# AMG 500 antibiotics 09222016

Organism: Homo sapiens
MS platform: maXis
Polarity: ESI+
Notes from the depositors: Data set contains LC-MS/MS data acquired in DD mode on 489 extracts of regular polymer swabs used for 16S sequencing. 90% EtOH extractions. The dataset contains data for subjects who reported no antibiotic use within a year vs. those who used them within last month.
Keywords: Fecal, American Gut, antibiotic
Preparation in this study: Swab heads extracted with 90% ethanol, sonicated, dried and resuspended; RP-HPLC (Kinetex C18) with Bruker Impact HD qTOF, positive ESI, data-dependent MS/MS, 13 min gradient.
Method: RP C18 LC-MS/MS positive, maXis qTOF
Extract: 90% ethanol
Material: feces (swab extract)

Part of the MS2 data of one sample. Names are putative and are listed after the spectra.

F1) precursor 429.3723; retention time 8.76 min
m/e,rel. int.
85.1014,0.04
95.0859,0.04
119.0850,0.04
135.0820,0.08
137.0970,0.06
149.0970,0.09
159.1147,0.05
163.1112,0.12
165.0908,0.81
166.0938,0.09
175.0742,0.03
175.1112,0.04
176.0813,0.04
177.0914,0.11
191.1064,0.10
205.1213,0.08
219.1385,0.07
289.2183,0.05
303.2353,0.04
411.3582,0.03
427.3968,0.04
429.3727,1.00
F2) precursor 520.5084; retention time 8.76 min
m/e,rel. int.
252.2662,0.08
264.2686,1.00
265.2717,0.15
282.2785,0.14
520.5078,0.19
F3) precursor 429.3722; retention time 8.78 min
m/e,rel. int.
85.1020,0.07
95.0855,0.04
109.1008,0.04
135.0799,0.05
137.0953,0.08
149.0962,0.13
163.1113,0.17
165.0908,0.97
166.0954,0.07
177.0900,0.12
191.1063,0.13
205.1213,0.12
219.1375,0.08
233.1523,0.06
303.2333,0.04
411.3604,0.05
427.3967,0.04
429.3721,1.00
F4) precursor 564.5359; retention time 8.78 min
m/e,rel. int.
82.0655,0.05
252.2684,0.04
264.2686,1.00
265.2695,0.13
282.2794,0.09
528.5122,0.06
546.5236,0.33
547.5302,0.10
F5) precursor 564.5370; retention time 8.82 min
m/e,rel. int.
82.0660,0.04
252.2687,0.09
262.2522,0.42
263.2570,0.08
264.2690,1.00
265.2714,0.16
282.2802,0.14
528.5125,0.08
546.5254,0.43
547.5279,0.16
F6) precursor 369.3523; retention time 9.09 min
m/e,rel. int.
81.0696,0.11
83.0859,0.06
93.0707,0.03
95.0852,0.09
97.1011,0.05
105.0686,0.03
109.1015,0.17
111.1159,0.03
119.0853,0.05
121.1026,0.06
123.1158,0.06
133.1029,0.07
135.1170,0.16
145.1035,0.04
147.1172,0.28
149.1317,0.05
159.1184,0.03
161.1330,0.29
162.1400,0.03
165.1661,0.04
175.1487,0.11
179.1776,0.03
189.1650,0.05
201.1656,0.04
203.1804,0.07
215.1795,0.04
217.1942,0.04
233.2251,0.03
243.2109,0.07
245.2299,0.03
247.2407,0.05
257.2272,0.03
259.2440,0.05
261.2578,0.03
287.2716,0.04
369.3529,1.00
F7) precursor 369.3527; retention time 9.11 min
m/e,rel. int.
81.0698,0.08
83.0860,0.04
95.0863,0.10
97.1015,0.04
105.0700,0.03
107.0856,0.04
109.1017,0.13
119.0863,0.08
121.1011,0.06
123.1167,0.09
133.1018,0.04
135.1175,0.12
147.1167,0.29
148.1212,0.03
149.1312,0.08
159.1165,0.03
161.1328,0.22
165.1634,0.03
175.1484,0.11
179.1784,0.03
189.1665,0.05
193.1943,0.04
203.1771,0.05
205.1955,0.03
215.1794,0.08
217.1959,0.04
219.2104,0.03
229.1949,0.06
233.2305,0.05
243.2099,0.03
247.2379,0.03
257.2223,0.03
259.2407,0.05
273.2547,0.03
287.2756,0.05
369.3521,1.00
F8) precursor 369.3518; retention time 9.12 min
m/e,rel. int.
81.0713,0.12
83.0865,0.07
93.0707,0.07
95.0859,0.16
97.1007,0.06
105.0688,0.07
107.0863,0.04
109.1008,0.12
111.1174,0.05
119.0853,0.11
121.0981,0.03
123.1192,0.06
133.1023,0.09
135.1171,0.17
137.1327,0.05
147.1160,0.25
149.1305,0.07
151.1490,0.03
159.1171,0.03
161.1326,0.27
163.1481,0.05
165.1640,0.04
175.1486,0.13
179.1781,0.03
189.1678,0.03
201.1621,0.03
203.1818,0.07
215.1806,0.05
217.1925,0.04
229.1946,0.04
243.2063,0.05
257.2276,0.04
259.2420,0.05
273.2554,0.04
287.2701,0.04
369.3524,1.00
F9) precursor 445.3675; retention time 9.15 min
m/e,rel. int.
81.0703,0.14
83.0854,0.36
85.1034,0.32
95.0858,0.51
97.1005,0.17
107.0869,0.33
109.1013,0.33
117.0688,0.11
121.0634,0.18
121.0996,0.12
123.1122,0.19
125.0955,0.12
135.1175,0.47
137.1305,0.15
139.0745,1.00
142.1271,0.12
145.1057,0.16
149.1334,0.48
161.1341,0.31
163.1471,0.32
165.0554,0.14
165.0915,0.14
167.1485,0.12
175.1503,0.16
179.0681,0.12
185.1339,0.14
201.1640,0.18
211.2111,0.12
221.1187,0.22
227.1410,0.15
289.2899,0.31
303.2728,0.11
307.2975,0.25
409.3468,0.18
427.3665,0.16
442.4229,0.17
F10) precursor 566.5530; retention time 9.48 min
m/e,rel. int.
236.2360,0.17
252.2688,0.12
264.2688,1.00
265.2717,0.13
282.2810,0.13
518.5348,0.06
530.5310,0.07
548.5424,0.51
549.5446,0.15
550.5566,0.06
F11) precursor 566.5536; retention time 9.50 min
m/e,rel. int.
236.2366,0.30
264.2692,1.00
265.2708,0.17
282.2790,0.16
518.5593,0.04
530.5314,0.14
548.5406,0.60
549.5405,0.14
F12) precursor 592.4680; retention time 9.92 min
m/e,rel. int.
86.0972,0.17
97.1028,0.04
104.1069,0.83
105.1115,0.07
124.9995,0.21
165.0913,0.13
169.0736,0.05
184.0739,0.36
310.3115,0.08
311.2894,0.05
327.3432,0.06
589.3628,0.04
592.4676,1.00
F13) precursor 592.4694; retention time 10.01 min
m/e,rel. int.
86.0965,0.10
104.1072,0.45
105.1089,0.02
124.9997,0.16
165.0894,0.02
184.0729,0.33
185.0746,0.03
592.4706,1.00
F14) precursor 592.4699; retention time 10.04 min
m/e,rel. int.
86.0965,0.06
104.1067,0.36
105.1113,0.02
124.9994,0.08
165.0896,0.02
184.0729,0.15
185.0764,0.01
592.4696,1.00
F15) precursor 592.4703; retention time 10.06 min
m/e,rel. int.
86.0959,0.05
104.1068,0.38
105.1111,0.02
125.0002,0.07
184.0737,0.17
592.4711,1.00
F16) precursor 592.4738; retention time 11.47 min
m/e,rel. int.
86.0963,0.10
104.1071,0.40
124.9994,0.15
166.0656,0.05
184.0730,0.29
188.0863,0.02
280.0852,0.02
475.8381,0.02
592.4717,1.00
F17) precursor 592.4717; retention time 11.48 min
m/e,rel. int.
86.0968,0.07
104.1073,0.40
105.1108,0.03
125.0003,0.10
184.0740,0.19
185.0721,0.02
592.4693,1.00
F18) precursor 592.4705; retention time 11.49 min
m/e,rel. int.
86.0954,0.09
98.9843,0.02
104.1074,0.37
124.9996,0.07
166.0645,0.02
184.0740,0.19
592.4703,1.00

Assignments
F1 (429.3723): Composition C29H49O2+; not identified further. Likely class: Prenol lipids. (p = 0.98).
Ranked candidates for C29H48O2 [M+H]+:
- Cc1c(C)c2c(c(C)c1O)CCC(C)(C=CCC(C)CCCC(C)CCCC(C)C)O2 0.26
- something else 0.74
Peaks:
- m/z 85.1014 C6H13+
- m/z 95.0859 C7H11+
- m/z 119.0850 C9H11+
- m/z 163.1112 C11H15O+
- m/z 165.0908 C10H13O2+
- m/z 175.0742 C11H11O2+
- m/z 175.1112 C12H15O+
- m/z 177.0914 C11H13O2+
- m/z 191.1064 C12H15O2+
- m/z 205.1213 C13H17O2+
- m/z 219.1385 C14H19O2+
- m/z 429.3727 precursor
F2 (520.5084): Composition C34H66NO2+; not identified further.
Peaks:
- m/z 264.2686 C18H34N+
- m/z 282.2785 C18H36NO+
- m/z 520.5078 precursor
F3 (429.3722): Composition C29H49O2+; not identified further.
Peaks:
- m/z 85.1020 C6H13+
- m/z 95.0855 C7H11+
- m/z 109.1008 C8H13+
- m/z 135.0799 C9H11O+
- m/z 137.0953 C9H13O+
- m/z 149.0962 C10H13O+
- m/z 163.1113 C11H15O+
- m/z 165.0908 C10H13O2+
- m/z 177.0900 C11H13O2+
- m/z 191.1063 C12H15O2+
- m/z 205.1213 C13H17O2+
- m/z 219.1375 C14H19O2+
- m/z 233.1523 C15H21O2+
- m/z 411.3604 C29H47O+ loss of H2O
- m/z 429.3721 precursor
F4 (564.5359): ceramide; Cer 18:1;O2/18:1; C36H69NO3; [M+H]+.
Peaks:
- m/z 82.0655 C5H8N+
- m/z 252.2684 C17H34N+
- m/z 264.2686 C18H34N+
- m/z 282.2794 C18H36NO+
- m/z 528.5122 C36H66NO+ loss of 2 H2O
- m/z 546.5236 C36H68NO2+ loss of H2O
F5 (564.5370): Cer 36:2;O2, C36H69NO3, [M+H]+; ceramide by its class-specific fragments. Only the total of carbons and double bonds is known.
Peaks:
- m/z 82.0660 C5H8N+
- m/z 252.2687 C17H34N+
- m/z 262.2522 C18H32N+
- m/z 264.2690 C18H34N+
- m/z 528.5125 C36H66NO+ loss of 2 H2O
- m/z 546.5254 C36H68NO2+ loss of H2O
F6 (369.3523): Composition C27H45+; not identified further. (p = 1.00).
Peaks:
- m/z 81.0696 C6H9+
- m/z 83.0859 C6H11+
- m/z 95.0852 C7H11+
- m/z 97.1011 C7H13+
- m/z 109.1015 C8H13+
- m/z 111.1159 C8H15+
- m/z 119.0853 C9H11+
- m/z 123.1158 C9H15+
- m/z 135.1170 C10H15+
- m/z 147.1172 C11H15+
- m/z 149.1317 C11H17+
- m/z 161.1330 C12H17+
- m/z 162.1400 C12H18+•
- m/z 175.1487 C13H19+
- m/z 215.1795 C16H23+
- m/z 217.1942 C16H25+
- m/z 233.2251 C17H29+
- m/z 243.2109 C18H27+
- m/z 247.2407 C18H31+
- m/z 257.2272 C19H29+
- m/z 261.2578 C19H33+
- m/z 287.2716 C21H35+ loss of C6H10
- m/z 369.3529 precursor
F7 (369.3527): Composition C27H45+; not identified further. (p = 1.00).
Peaks:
- m/z 81.0698 C6H9+
- m/z 83.0860 C6H11+
- m/z 95.0863 C7H11+
- m/z 97.1015 C7H13+
- m/z 105.0700 C8H9+
- m/z 107.0856 C8H11+
- m/z 109.1017 C8H13+
- m/z 119.0863 C9H11+
- m/z 121.1011 C9H13+
- m/z 123.1167 C9H15+
- m/z 133.1018 C10H13+
- m/z 135.1175 C10H15+
- m/z 147.1167 C11H15+
- m/z 159.1165 C12H15+
- m/z 161.1328 C12H17+
- m/z 165.1634 C12H21+
- m/z 175.1484 C13H19+
- m/z 179.1784 C13H23+
- m/z 193.1943 C14H25+
- m/z 205.1955 C15H25+
- m/z 215.1794 C16H23+
- m/z 219.2104 C16H27+
- m/z 229.1949 C17H25+
- m/z 243.2099 C18H27+
- m/z 259.2407 C19H31+
- m/z 369.3521 precursor
F8 (369.3518): Composition C27H45+; not identified further. Likely class: Steroids and steroid derivatives. (p = 1.00).
Peaks:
- m/z 93.0707 C7H9+
- m/z 95.0859 C7H11+
- m/z 97.1007 C7H13+
- m/z 105.0688 C8H9+
- m/z 107.0863 C8H11+
- m/z 109.1008 C8H13+
- m/z 111.1174 C8H15+
- m/z 119.0853 C9H11+
- m/z 135.1171 C10H15+
- m/z 137.1327 C10H17+
- m/z 147.1160 C11H15+
- m/z 159.1171 C12H15+
- m/z 161.1326 C12H17+
- m/z 163.1481 C12H19+
- m/z 165.1640 C12H21+
- m/z 175.1486 C13H19+
- m/z 179.1781 C13H23+
- m/z 229.1946 C17H25+
- m/z 259.2420 C19H31+
- m/z 369.3524 precursor
F9 (445.3675): Composition C29H49O3+; not identified further. (p = 0.95).
Peaks:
- m/z 81.0703 C6H9+
- m/z 83.0854 C6H11+
- m/z 95.0858 C7H11+
- m/z 97.1005 C7H13+
- m/z 109.1013 C8H13+
- m/z 117.0688 C9H9+
- m/z 125.0955 C8H13O+
- m/z 135.1175 C10H15+
- m/z 139.0745 C8H11O2+
- m/z 163.1471 C12H19+
- m/z 165.0915 C10H13O2+
- m/z 201.1640 C15H21+
- m/z 289.2899 C21H37+
- m/z 307.2975 C21H39O+
- m/z 409.3468 C29H45O+ loss of 2 H2O
F10 (566.5530): Head-group and chain ions give ceramide: Cer 18:1;O2/18:0, C36H71NO3, [M+H]+. Double-bond positions are not determined.
Peaks:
- m/z 236.2360 C16H30N+
- m/z 252.2688 C17H34N+
- m/z 264.2688 C18H34N+
- m/z 530.5310 C36H68NO+ loss of 2 H2O
F11 (566.5536): Cer 18:1;O2/18:0, C36H71NO3, [M+H]+; ceramide by its class-specific fragments. Double-bond positions are not determined.
Peaks:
- m/z 236.2366 C16H30N+
- m/z 264.2692 C18H34N+
- m/z 282.2790 C18H36NO+
- m/z 530.5314 C36H68NO+ loss of 2 H2O
- m/z 548.5406 C36H70NO2+ loss of H2O
F12 (592.4680): Tentative: LPC O-24:1 (C32H66NO6P, [M+H]+). Double-bond position and branching are not determined.
Peaks:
- m/z 86.0972 C5H12N+
- m/z 104.1069 C5H14NO+
- m/z 124.9995 C2H6O4P+
- m/z 184.0739 C5H15NO4P+
- m/z 592.4676 precursor
F13 (592.4694): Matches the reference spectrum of LPC O-24:1: C32H66NO6P, ion [M+H]+. The chain is known only by its carbons and double bonds.
Peaks:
- m/z 86.0965 C5H12N+
- m/z 104.1072 C5H14NO+
- m/z 124.9997 C2H6O4P+
- m/z 184.0729 C5H15NO4P+
- m/z 592.4706 precursor
F14 (592.4699): C32H66NO6P, seen as [M+H]+: LPC O-24:1.
Peaks:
- m/z 86.0965 C5H12N+
- m/z 104.1067 C5H14NO+
- m/z 124.9994 C2H6O4P+
- m/z 184.0729 C5H15NO4P+
- m/z 592.4696 precursor
F15 (592.4703): [M+H]+ of LPC O-24:1, C32H66NO6P. (p = 0.95).
Peaks:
- m/z 86.0959 C5H12N+
- m/z 104.1068 C5H14NO+
- m/z 125.0002 C2H6O4P+
- m/z 184.0737 C5H15NO4P+
- m/z 592.4711 precursor
F16 (592.4738): [M+H]+ of LPC O-24:1, C32H66NO6P. (p = 0.91).
Peaks:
- m/z 86.0963 C5H12N+
- m/z 104.1071 C5H14NO+
- m/z 124.9994 C2H6O4P+
- m/z 184.0730 C5H15NO4P+
- m/z 592.4717 precursor
F17 (592.4717): [M+H]+ of C32H66NO6P. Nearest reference: LPC O-24:1; the fit is partial. Double-bond position and branching are not determined.
Peaks:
- m/z 86.0968 C5H12N+
- m/z 104.1073 C5H14NO+
- m/z 125.0003 C2H6O4P+
- m/z 184.0740 C5H15NO4P+
- m/z 592.4693 precursor
F18 (592.4705): Level 3: C32H66NO6P | [M+H]+ | LPC O-24:1 or isomer.
Peaks:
- m/z 86.0954 C5H12N+
- m/z 104.1074 C5H14NO+
- m/z 124.9996 C2H6O4P+
- m/z 184.0740 C5H15NO4P+
- m/z 592.4703 precursor
